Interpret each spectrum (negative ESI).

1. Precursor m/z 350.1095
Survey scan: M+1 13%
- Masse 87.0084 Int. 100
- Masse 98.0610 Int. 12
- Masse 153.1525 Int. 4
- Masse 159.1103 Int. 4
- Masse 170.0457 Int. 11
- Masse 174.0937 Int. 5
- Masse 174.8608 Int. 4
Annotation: C13H20NO10-; most likely C13H21NO10 as [M-H]-. No structure assigned. Class: Organooxygen compounds. It comes off at 407 s. Energy setting: 35.
Ranked candidates for C13H21NO10 [M-H]-: N-Acetyl-9-O-acetylneuraminic acid, CC(=O)NC1C(O)CC(O)(C(=O)O)OC1C(O)C(O)COC(C)=O 47%; 7-O-Acetyl-N-acetylneuraminic acid, CC(=O)NC1C(O)CC(O)(C(=O)O)OC1C(OC(C)=O)C(O)CO 10%; CC(=O)NC(C(O)CC(=O)C(=O)O)C(O)C(O)C(O)COC(C)=O 5%; CC(=O)NC1C(O)CC(O)(C(=O)O)OC1C(O)C(CO)OC(C)=O 4%; CC(=O)NC1C(OC(C)=O)CC(O)(C(=O)O)OC1C(O)C(O)CO 3%; none of these 31%
Annotated peaks: m/z 87.0084 C3H3O3-; m/z 98.0610 C5H8NO-; m/z 170.0457 C7H8NO4- loss of C6H12O6

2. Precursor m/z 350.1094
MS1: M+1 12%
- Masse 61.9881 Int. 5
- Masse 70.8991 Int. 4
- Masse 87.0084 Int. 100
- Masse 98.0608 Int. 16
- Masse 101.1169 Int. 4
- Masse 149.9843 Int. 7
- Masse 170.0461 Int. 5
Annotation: C13H20NO10-; most likely C13H21NO10 as [M-H]-. No structure assigned. Class: Organooxygen compounds. It comes off at 402 s. Energy setting: 35.
Ranked candidates for C13H21NO10 [M-H]-: N-Acetyl-9-O-acetylneuraminic acid, CC(=O)NC1C(O)CC(O)(C(=O)O)OC1C(O)C(O)COC(C)=O 49%; 7-O-Acetyl-N-acetylneuraminic acid, CC(=O)NC1C(O)CC(O)(C(=O)O)OC1C(OC(C)=O)C(O)CO 14%; CC(=O)NC1C(O)CC(O)(C(=O)O)OC1C(O)C(CO)OC(C)=O 5%; CC(=O)NC1C(OC(C)=O)CC(O)(C(=O)O)OC1C(O)C(O)CO 4%; none of these 28%
Annotated peaks: m/z 87.0084 C3H3O3-; m/z 98.0608 C5H8NO-; m/z 170.0461 C7H8NO4- loss of C6H12O6

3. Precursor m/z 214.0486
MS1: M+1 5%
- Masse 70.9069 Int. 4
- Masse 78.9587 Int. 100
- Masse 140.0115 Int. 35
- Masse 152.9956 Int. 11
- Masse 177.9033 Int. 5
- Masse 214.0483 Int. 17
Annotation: Composition C5H13NO6P-; not identified further. Class: Glycerophospholipids. It comes off at 407 s. Energy setting: 35.
Annotated peaks: m/z 78.9587 O3P- loss of C5H13NO3; m/z 140.0115 C2H7NO4P- loss of C3H6O2; m/z 152.9956 C3H6O5P- loss of C2H7NO; m/z 214.0483 C5H13NO6P- precursor

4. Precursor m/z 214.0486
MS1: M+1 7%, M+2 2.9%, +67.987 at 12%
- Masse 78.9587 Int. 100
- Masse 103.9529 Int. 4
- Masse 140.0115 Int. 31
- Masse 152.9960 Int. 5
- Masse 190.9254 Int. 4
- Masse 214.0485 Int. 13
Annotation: Composition C5H13NO6P-; not identified further. Class: Glycerophospholipids. It comes off at 412 s. Energy setting: 35.
Annotated peaks: m/z 78.9587 O3P- loss of C5H13NO3; m/z 140.0115 C2H7NO4P- loss of C3H6O2; m/z 152.9960 C3H6O5P- loss of C2H7NO; m/z 214.0485 C5H13NO6P- precursor

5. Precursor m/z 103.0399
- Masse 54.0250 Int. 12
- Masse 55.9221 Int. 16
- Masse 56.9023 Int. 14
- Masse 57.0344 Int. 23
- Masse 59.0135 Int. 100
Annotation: Composition C4H7O3-; not identified further. It comes off at 407 s. Energy setting: 35.
Annotated peaks: m/z 57.0344 C3H5O- loss of CH2O2; m/z 59.0135 C2H3O2- loss of C2H4O

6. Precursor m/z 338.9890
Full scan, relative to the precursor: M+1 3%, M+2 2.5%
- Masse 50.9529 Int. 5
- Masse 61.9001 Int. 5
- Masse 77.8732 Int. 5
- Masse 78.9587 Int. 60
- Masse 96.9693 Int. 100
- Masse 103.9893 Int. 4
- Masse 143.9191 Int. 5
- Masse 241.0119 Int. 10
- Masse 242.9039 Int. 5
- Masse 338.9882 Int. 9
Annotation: C6H13O12P2-; most likely C6H14O12P2 as [M-H]-. No structure assigned. Class: Organooxygen compounds. It comes off at 402 s. Energy setting: 35.
Ranked candidates for C6H14O12P2 [M-H]-: Fosfructose, O=P(O)(O)OCC1OC(O)(COP(=O)(O)O)C(O)C1O 30%; 1,6-di-O-phosphono-fructose, O=C(COP(=O)(O)O)C(O)C(O)C(O)COP(=O)(O)O 14%; Fructose 2,6-bisphosphate, O=P(O)(O)OCC1OC(CO)(OP(=O)(O)O)C(O)C1O 13%; none of these 43%
Annotated peaks: m/z 78.9587 O3P-; m/z 96.9693 H2O4P-; m/z 241.0119 C6H10O8P- loss of H3PO4; m/z 338.9882 C6H13O12P2- precursor

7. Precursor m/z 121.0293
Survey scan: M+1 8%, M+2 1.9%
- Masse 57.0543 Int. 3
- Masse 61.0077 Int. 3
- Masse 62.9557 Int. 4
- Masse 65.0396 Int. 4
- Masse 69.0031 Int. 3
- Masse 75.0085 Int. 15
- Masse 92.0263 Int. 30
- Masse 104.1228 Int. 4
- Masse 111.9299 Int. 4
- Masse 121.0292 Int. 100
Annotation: Composition C7H5O2-; not identified further. Class: Organooxygen compounds. It comes off at 412 s. Energy setting: 35.
Annotated peaks: m/z 65.0396 C5H5- loss of C2O2; m/z 92.0263 C6H4O-•; m/z 121.0292 C7H5O2- precursor

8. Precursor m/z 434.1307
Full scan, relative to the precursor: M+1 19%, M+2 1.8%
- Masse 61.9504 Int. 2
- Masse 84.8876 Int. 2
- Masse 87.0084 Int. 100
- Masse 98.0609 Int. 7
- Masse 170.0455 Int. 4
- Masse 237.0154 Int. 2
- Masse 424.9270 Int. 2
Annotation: Ion formula probably C17H24NO12-. It comes off at 409 s. Energy setting: 35.
Ranked candidates for C17H25NO12 [M-H]-: CC(=O)NC1C(O)CC(O)(C(=O)O)OC1C(OC(C)=O)C(COC(C)=O)OC(C)=O 33%; none of these 67%
Annotated peaks: m/z 87.0084 C3H3O3-; m/z 98.0609 C5H8NO-; m/z 170.0455 C7H8NO4-

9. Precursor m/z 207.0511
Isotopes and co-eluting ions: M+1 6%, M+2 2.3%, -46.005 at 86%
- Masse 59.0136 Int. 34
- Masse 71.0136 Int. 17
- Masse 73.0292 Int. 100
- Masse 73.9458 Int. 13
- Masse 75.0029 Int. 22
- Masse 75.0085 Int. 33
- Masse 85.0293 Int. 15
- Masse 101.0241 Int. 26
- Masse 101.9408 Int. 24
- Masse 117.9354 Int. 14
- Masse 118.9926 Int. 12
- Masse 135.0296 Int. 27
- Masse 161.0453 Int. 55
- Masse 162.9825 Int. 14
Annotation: Composition C7H11O7-; not identified further. Class: Organooxygen compounds. It comes off at 410 s. Energy setting: 35.
Annotated peaks: m/z 59.0136 C2H3O2- loss of C5H8O5; m/z 71.0136 C3H3O2- loss of C4H8O5; m/z 73.0292 C3H5O2- loss of C4H6O5; m/z 75.0085 C2H3O3- loss of C5H8O4; m/z 85.0293 C4H5O2- loss of C3H6O5; m/z 101.0241 C4H5O3- loss of C3H6O4; m/z 135.0296 C4H7O5- loss of C3H4O2; m/z 161.0453 C6H9O5- loss of CH2O2

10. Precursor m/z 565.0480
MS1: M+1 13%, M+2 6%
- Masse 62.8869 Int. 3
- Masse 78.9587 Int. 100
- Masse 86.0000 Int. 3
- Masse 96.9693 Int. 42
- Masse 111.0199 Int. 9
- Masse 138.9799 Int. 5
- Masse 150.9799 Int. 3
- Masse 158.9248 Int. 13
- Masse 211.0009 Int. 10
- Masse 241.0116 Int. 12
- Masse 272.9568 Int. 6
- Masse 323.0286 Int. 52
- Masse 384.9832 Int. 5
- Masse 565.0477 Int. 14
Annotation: [M-H]-, C15H24N2O17P2, O(C1OC(CO)C(O)C(O)C1O)P(=O)(O)OP(=O)(O)OCC1OC(n2ccc(O)nc2=O)C(O)C1O, Uridine diphosphate glucose [level 2] No standard was run, so an isomer is possible. It comes off at 405 s. Energy setting: 35.
Annotated peaks: m/z 78.9587 O3P-; m/z 96.9693 H2O4P-; m/z 111.0199 C4H3N2O2-; m/z 138.9799 C2H4O5P-; m/z 150.9799 C3H4O5P-; m/z 211.0009 C5H8O7P-; m/z 241.0116 C6H10O8P-; m/z 384.9832 C9H11N2O11P2- loss of C6H12O6; m/z 565.0477 C15H23N2O17P2- precursor

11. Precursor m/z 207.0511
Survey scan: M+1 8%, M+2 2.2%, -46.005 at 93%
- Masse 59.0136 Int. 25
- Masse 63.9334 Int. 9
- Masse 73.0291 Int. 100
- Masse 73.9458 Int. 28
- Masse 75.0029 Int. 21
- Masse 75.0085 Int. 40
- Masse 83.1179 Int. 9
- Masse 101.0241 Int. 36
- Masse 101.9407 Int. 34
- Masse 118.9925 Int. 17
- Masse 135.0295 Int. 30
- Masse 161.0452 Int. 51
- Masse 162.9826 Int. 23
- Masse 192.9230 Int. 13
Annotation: Composition C7H11O7-; not identified further. Class: Organooxygen compounds. It comes off at 405 s. Energy setting: 35.
Annotated peaks: m/z 59.0136 C2H3O2- loss of C5H8O5; m/z 73.0291 C3H5O2- loss of C4H6O5; m/z 75.0085 C2H3O3- loss of C5H8O4; m/z 101.0241 C4H5O3- loss of C3H6O4; m/z 135.0295 C4H7O5- loss of C3H4O2; m/z 161.0452 C6H9O5- loss of CH2O2

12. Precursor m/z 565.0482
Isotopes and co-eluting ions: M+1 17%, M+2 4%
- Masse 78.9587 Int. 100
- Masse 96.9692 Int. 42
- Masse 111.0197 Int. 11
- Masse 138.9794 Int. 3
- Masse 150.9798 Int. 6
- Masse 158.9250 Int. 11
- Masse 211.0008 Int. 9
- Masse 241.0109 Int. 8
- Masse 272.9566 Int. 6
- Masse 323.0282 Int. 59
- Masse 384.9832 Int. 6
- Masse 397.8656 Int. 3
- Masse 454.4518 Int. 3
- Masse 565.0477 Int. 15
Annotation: Putatively Uridine diphosphate glucose (C15H24N2O17P2, [M-H]-): O=c1nc(O)ccn1C1OC(COP(=O)(O)OP(=O)(O)OC2OC(CO)C(O)C(O)C2O)C(O)C1O Isomers are not excluded. Belongs to Nucleosides, nucleotides, and analogues / Pyrimidine nucleotides. It comes off at 410 s. Energy setting: 35.
Annotated peaks: m/z 78.9587 O3P-; m/z 96.9692 H2O4P-; m/z 111.0197 C4H3N2O2-; m/z 138.9794 C2H4O5P-; m/z 150.9798 C3H4O5P-; m/z 211.0008 C5H8O7P-; m/z 241.0109 C6H10O8P-; m/z 272.9566 C5H7O9P2-; m/z 323.0282 C9H12N2O9P-; m/z 384.9832 C9H11N2O11P2- loss of C6H12O6; m/z 565.0477 C15H23N2O17P2- precursor

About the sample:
Organism or sample type: Homo sapiens
MS platform: Thermo Fusion Tribrid Orbitrap
Preparation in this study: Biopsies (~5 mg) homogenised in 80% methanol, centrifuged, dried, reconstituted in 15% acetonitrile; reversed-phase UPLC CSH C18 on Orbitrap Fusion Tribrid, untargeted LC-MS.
Material: colon biopsy
Clinical group: non-IBD control
Treatment: none (non-IBD control)
Run details: factor: Control; chromatography: Reversed phase; ACQUITY UPLC CSH C18 (100 x 1 mm, 1.7 um)
Project: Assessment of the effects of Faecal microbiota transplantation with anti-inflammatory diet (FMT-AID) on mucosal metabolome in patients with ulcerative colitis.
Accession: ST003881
